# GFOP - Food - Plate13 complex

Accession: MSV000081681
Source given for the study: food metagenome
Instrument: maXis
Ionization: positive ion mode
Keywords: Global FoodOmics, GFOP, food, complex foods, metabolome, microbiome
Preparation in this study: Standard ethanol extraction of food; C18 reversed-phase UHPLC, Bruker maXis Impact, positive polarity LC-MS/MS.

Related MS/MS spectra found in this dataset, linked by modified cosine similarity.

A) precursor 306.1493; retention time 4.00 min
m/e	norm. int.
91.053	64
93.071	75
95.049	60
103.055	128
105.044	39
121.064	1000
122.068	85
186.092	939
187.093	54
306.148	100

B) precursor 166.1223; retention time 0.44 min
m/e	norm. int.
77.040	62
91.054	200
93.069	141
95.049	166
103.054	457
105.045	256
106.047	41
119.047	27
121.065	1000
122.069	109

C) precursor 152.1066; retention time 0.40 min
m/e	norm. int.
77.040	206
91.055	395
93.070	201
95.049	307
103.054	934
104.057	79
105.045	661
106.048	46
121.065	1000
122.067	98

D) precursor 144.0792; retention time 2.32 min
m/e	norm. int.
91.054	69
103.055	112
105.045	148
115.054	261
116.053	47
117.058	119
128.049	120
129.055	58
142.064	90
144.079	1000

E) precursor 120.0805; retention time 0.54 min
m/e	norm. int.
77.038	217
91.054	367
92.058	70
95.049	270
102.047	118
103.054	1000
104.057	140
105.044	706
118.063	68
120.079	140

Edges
C to B: +14.016, +CH2
E to C: +32.026, +CH4O
B to A: +140.027, +C10H4O
E to D: +23.999, +C2

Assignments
C: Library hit: N-Methyltyramine; C9H13NO; [M+H]+; CNCCc1ccc(O)cc1. Compound class: Benzene and substituted derivatives.
B: The ion is C10H16NO+.
E: The ion is C8H10N+. Possibly formed in the source.
A: Best ion formula, uncertain: C20H20NO2+.
D: The ion is C10H10N+. Likely class: Indoles and derivatives. Possibly formed in the source.
